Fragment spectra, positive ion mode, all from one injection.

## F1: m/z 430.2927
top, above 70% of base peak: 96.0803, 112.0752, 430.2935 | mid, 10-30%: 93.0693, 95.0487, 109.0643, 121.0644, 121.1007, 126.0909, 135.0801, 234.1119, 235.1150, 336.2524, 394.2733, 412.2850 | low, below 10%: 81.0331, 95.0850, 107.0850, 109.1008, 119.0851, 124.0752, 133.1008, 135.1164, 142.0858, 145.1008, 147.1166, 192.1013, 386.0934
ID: Composition C26H40NO4+; not identified further. tR 11.1 min.
Assigned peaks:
- m/z 81.0331 C5H5O+
- m/z 93.0693 C7H9+
- m/z 95.0487 C6H7O+
- m/z 95.0850 C7H11+
- m/z 96.0803 C6H10N+
- m/z 107.0850 C8H11+
- m/z 109.0643 C7H9O+
- m/z 109.1008 C8H13+
- m/z 112.0752 C6H10NO+
- m/z 119.0851 C9H11+
- m/z 121.0644 C8H9O+
- m/z 121.1007 C9H13+
- m/z 124.0752 C7H10NO+
- m/z 126.0909 C7H12NO+
- m/z 133.1008 C10H13+
- m/z 135.0801 C9H11O+
- m/z 135.1164 C10H15+
- m/z 142.0858 C7H12NO2+
- m/z 145.1008 C11H13+
- m/z 147.1166 C11H15+
- m/z 192.1013 C11H14NO2+
- m/z 234.1119 C13H16NO3+
- m/z 336.2524 C20H34NO3+ loss of C6H6O
- m/z 394.2733 C26H36NO2+ loss of 2 H2O
- m/z 430.2935 C26H40NO4+ precursor

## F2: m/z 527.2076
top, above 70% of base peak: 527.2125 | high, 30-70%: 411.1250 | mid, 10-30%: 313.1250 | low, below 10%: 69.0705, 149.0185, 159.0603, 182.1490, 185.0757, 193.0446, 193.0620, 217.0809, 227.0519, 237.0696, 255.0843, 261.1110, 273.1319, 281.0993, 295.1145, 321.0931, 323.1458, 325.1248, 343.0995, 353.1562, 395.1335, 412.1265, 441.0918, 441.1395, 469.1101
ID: Not annotated. tR 11.0 min.

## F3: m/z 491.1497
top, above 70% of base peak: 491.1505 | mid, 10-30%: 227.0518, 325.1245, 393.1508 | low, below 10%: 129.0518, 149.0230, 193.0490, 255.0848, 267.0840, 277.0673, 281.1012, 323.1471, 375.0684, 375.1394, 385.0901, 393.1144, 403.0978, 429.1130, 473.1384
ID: C22H28NaO11+; most likely C22H28O11 as [M+Na]+. No structure assigned. tR 11.1 min.
Assigned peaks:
- m/z 129.0518 C4H10NaO3+
- m/z 149.0230 C8H5O3+
- m/z 193.0490 C10H9O4+
- m/z 227.0518 C8H12NaO6+
- m/z 277.0673 C12H14NaO6+
- m/z 281.1012 C14H17O6+
- m/z 325.1245 C14H22NaO7+
- m/z 375.0684 C16H16NaO9+
- m/z 375.1394 C18H24NaO7+
- m/z 393.1508 C18H26NaO8+ loss of C4H2O3
- m/z 491.1505 C22H28NaO11+ precursor

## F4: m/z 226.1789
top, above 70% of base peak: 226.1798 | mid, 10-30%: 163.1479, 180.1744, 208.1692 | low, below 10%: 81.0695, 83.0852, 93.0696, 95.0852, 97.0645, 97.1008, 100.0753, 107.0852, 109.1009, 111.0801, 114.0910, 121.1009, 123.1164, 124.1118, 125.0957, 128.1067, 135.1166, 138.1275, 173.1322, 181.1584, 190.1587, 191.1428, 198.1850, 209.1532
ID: Composition C13H24NO2+; not identified further. tR 11.1 min.
Assigned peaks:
- m/z 81.0695 C6H9+
- m/z 83.0852 C6H11+
- m/z 93.0696 C7H9+
- m/z 95.0852 C7H11+
- m/z 97.0645 C6H9O+
- m/z 97.1008 C7H13+
- m/z 100.0753 C5H10NO+
- m/z 107.0852 C8H11+
- m/z 111.0801 C7H11O+
- m/z 114.0910 C6H12NO+
- m/z 121.1009 C9H13+
- m/z 124.1118 C8H14N+
- m/z 125.0957 C8H13O+
- m/z 128.1067 C7H14NO+ loss of C6H10O
- m/z 138.1275 C9H16N+ loss of C4H8O2
- m/z 163.1479 C12H19+ loss of CH5NO2
- m/z 173.1322 C13H17+ loss of 2 H2O + NH3
- m/z 180.1744 C12H22N+ loss of CH2O2
- m/z 181.1584 C12H21O+ loss of CH3NO
- m/z 190.1587 C13H20N+ loss of 2 H2O
- m/z 198.1850 C12H24NO+ loss of CO
- m/z 208.1692 C13H22NO+ loss of H2O
- m/z 209.1532 C13H21O2+ loss of NH3
- m/z 226.1798 C13H24NO2+ precursor

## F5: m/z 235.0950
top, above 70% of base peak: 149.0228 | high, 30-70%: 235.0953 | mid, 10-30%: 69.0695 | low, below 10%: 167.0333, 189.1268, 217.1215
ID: Composition C13H15O4+; not identified further. tR 10.8 min.
Assigned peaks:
- m/z 69.0695 C5H9+
- m/z 149.0228 C8H5O3+ loss of C5H10O
- m/z 167.0333 C8H7O4+ loss of C5H8
- m/z 235.0953 C13H15O4+ precursor

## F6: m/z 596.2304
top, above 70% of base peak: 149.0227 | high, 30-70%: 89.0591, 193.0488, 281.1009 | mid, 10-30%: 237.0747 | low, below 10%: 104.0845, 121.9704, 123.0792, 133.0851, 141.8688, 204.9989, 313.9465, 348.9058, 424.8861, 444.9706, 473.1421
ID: C28H38NO13+; most likely C28H34O13 as [M+NH4]+. No structure assigned. tR 11.0 min.
Candidates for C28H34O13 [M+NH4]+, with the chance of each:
- O=C(OCCOCCO)c1ccccc1C(=O)OCCOCCOC(=O)c1ccccc1C(=O)OCCOCCO: 0.27
- not listed: 0.73
Assigned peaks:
- m/z 89.0591 C4H9O2+
- m/z 133.0851 C6H13O3+
- m/z 149.0227 C8H5O3+
- m/z 193.0488 C10H9O4+
- m/z 237.0747 C12H13O5+
- m/z 281.1009 C14H17O6+

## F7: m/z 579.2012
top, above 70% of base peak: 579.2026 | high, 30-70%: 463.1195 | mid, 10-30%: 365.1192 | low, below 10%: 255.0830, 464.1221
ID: C26H36NaO13+; most likely C26H36O13 as [M+Na]+. No structure assigned. tR 11.3 min.
Assigned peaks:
- m/z 365.1192 C16H22NaO8+
- m/z 463.1195 C20H24NaO11+
- m/z 579.2026 C26H36NaO13+ precursor

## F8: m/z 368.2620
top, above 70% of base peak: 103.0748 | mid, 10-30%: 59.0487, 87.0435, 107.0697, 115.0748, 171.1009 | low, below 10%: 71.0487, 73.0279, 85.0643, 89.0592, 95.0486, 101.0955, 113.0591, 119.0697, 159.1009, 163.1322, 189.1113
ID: C17H38NO7+; most likely C17H34O7 as [M+NH4]+. No structure assigned. tR 11.2 min.
Assigned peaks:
- m/z 59.0487 C3H7O+
- m/z 71.0487 C4H7O+
- m/z 87.0435 C4H7O2+
- m/z 89.0592 C4H9O2+
- m/z 103.0748 C5H11O2+
- m/z 107.0697 C4H11O3+
- m/z 113.0591 C6H9O2+
- m/z 115.0748 C6H11O2+
- m/z 119.0697 C5H11O3+
- m/z 159.1009 C8H15O3+
- m/z 163.1322 C8H19O3+
- m/z 171.1009 C9H15O3+
- m/z 189.1113 C9H17O4+

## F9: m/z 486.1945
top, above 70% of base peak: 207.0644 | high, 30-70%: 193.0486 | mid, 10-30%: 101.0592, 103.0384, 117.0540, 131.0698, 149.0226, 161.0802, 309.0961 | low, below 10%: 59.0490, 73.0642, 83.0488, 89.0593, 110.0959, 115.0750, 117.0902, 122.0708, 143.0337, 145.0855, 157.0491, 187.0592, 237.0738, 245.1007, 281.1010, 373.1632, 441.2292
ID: C22H32NO11+; most likely C22H28O11 as [M+NH4]+. No structure assigned. tR 11.0 min.
Assigned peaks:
- m/z 59.0490 C3H7O+
- m/z 73.0642 C4H9O+
- m/z 89.0593 C4H9O2+
- m/z 101.0592 C5H9O2+
- m/z 103.0384 C4H7O3+
- m/z 117.0540 C5H9O3+
- m/z 131.0698 C6H11O3+
- m/z 145.0855 C7H13O3+
- m/z 149.0226 C8H5O3+
- m/z 157.0491 C7H9O4+
- m/z 161.0802 C7H13O4+
- m/z 193.0486 C10H9O4+
- m/z 207.0644 C11H11O4+
- m/z 245.1007 C11H17O6+
- m/z 309.0961 C15H17O7+

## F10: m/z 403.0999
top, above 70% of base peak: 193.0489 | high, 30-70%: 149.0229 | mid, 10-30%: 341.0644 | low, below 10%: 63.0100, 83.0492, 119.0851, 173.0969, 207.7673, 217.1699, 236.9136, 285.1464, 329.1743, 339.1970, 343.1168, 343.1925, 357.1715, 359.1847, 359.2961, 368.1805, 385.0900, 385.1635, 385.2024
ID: C20H19O9+; most likely C20H18O9 as [M+H]+. No structure assigned. tR 10.8 min.
Candidates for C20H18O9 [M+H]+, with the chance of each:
- O=C(O)c1ccc(C(=O)OCCOC(=O)c2ccc(C(=O)OCCO)cc2)cc1: 0.25
- O=C(O)c1ccccc1C(=O)OCCOCCOC(=O)c1ccccc1C(=O)O: 0.05
- O=C(O)c1ccccc1C(=O)OCCOC(=O)c1ccccc1C(=O)OCCO (in silico): 0.03
- not listed: 0.67
Assigned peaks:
- m/z 149.0229 C8H5O3+
- m/z 193.0489 C10H9O4+
- m/z 341.0644 C18H13O7+ loss of C2H6O2
- m/z 385.0900 C20H17O8+ loss of H2O

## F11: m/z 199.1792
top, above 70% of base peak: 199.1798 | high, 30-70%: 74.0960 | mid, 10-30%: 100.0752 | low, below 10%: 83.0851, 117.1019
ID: C11H23N2O+; most likely C11H22N2O as [M+H]+. No structure assigned. tR 10.9 min.
Candidates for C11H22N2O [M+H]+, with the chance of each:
- 3-cyclohexyl-1,1-diethylurea, CCN(CC)C(=O)NC1CCCCC1: 0.20
- not listed: 0.80
Assigned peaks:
- m/z 74.0960 C4H12N+
- m/z 100.0752 C5H10NO+ loss of C6H13N
- m/z 117.1019 C5H13N2O+ loss of C6H10
- m/z 199.1798 C11H23N2O+ precursor

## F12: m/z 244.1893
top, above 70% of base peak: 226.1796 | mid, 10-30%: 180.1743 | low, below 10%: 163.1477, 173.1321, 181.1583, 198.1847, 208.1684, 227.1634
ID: C13H26NO3+; most likely C13H25NO3 as [M+H]+. No structure assigned. tR 11.1 min.
Candidates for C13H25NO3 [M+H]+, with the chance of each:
- 13-amino-13-oxotridecanoic acid, NC(=O)CCCCCCCCCCCC(=O)O (in silico): 0.21
- not listed: 0.79
Assigned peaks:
- m/z 163.1477 C12H19+ loss of CH7NO3
- m/z 180.1743 C12H22N+ loss of CH2O2 + H2O
- m/z 181.1583 C12H21O+ loss of CH5NO2
- m/z 198.1847 C12H24NO+ loss of CH2O2
- m/z 226.1796 C13H24NO2+ loss of H2O

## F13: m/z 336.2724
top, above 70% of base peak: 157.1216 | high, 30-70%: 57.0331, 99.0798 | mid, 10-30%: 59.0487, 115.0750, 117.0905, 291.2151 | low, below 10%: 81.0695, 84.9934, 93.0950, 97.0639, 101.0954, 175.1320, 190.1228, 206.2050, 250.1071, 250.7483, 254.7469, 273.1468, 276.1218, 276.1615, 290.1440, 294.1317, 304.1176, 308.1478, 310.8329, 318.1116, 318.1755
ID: Composition C17H38NO5+; not identified further. tR 11.2 min.
Assigned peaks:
- m/z 57.0331 C3H5O+
- m/z 59.0487 C3H7O+
- m/z 81.0695 C6H9+
- m/z 99.0798 C6H11O+
- m/z 101.0954 C6H13O+
- m/z 115.0750 C6H11O2+
- m/z 117.0905 C6H13O2+
- m/z 157.1216 C9H17O2+
- m/z 175.1320 C9H19O3+
- m/z 291.2151 C15H31O5+ loss of C2H7N

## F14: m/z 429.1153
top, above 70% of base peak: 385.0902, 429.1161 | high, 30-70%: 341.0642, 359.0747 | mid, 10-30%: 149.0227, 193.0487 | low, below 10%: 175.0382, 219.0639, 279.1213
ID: Composition C22H21O9+; not identified further. Class: Carboxylic acids and derivatives. tR 10.9 min.
Assigned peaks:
- m/z 149.0227 C8H5O3+
- m/z 175.0382 C10H7O3+
- m/z 193.0487 C10H9O4+
- m/z 341.0642 C18H13O7+ loss of C4H8O2
- m/z 359.0747 C18H15O8+ loss of C4H6O
- m/z 385.0902 C20H17O8+ loss of C2H4O
- m/z 429.1161 C22H21O9+ precursor

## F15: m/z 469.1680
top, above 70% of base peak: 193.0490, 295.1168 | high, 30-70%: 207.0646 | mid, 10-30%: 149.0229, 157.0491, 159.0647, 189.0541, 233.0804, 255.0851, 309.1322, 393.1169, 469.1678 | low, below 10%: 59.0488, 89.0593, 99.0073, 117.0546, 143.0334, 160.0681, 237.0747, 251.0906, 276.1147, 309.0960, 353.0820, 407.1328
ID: Composition C22H29O11+; not identified further. tR 11.0 min.
Assigned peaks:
- m/z 99.0073 C4H3O3+
- m/z 143.0334 C6H7O4+
- m/z 149.0229 C8H5O3+
- m/z 157.0491 C7H9O4+
- m/z 159.0647 C7H11O4+
- m/z 189.0541 C11H9O3+
- m/z 193.0490 C10H9O4+
- m/z 207.0646 C11H11O4+
- m/z 233.0804 C13H13O4+
- m/z 251.0906 C13H15O5+
- m/z 255.0851 C12H15O6+
- m/z 295.1168 C15H19O6+
- m/z 309.0960 C15H17O7+
- m/z 309.1322 C16H21O6+
- m/z 393.1169 C19H21O9+ loss of C3H8O2
- m/z 469.1678 C22H29O11+ precursor

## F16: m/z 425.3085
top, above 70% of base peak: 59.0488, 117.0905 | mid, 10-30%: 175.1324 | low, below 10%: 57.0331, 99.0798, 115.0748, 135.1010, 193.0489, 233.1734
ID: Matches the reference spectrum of PPG (7). Formula C21H44O8, ion [M+H]+, structure CC(O)COC(C)COC(C)COC(C)COC(C)COC(C)COC(C)CO. A positional isomer or stereoisomer could give the same spectrum. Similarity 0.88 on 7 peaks. tR 11.0 min.
Assigned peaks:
- m/z 57.0331 C3H5O+
- m/z 59.0488 C3H7O+
- m/z 99.0798 C6H11O+
- m/z 115.0748 C6H11O2+
- m/z 117.0905 C6H13O2+
- m/z 175.1324 C9H19O3+
- m/z 233.1734 C12H25O4+

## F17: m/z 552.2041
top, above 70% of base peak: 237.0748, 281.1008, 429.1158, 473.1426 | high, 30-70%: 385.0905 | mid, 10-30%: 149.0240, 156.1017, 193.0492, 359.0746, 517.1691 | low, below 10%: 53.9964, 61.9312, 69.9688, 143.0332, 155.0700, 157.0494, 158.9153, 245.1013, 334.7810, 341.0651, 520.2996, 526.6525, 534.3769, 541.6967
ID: C26H34NO12+; most likely C26H30O12 as [M+NH4]+. No structure assigned. tR 11.2 min.
Candidates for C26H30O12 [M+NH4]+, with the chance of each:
- O=C(OCCOCCO)c1ccc(C(=O)OCCOC(=O)c2ccc(C(=O)OCCOCCO)cc2)cc1 (in silico): 0.19
- not listed: 0.81
Assigned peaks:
- m/z 143.0332 C6H7O4+
- m/z 156.1017 C8H14NO2+
- m/z 157.0494 C7H9O4+
- m/z 193.0492 C10H9O4+
- m/z 237.0748 C12H13O5+
- m/z 245.1013 C11H17O6+
- m/z 281.1008 C14H17O6+
- m/z 359.0746 C18H15O8+
- m/z 473.1426 C24H25O10+ loss of C2H9NO2
- m/z 517.1691 C26H29O11+ loss of H2O + NH3

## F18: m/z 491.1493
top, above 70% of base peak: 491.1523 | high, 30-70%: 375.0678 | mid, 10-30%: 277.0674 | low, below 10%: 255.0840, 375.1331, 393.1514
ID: C22H28NaO11+; most likely C22H28O11 as [M+Na]+. No structure assigned. tR 10.9 min.
Assigned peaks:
- m/z 277.0674 C12H14NaO6+
- m/z 375.0678 C16H16NaO9+
- m/z 393.1514 C18H26NaO8+ loss of C4H2O3
- m/z 491.1523 C22H28NaO11+ precursor

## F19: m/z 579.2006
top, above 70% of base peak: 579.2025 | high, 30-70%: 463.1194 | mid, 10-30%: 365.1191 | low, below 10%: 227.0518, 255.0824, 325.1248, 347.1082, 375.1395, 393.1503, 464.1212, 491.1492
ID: C26H36NaO13+; most likely C26H36O13 as [M+Na]+. No structure assigned. tR 11.2 min.
Assigned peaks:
- m/z 227.0518 C8H12NaO6+
- m/z 255.0824 C10H16NaO6+
- m/z 325.1248 C14H22NaO7+
- m/z 365.1191 C16H22NaO8+
- m/z 375.1395 C18H24NaO7+
- m/z 463.1194 C20H24NaO11+
- m/z 579.2025 C26H36NaO13+ precursor

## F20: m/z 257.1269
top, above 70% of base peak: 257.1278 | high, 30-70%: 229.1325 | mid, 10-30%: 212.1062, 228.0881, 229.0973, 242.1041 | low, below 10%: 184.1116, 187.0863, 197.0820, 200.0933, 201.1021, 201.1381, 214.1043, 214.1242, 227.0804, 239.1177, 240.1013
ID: Composition C15H17N2O2+; not identified further. tR 10.9 min.
Assigned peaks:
- m/z 184.1116 C13H14N+ loss of C2H3NO2
- m/z 212.1062 C14H14NO+ loss of CH3NO
- m/z 228.0881 C13H12N2O2+•
- m/z 229.0973 C13H13N2O2+ loss of C2H4
- m/z 229.1325 C14H17N2O+ loss of CO
- m/z 239.1177 C15H15N2O+ loss of H2O
- m/z 240.1013 C15H14NO2+ loss of NH3
- m/z 242.1041 C14H14N2O2+•
- m/z 257.1278 C15H17N2O2+ precursor

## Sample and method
Source given for the study: environmental samples
Acquired on: LTQ Orbitrap Elite
Extract: solid phase extraction, PPL 200 mg
Material: bulk seawater dissolved organic matter
Data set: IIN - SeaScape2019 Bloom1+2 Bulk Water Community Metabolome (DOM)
Tags: Exometabolome, DOM, non-targeted Metabolomics, Ocean Community Metabolome
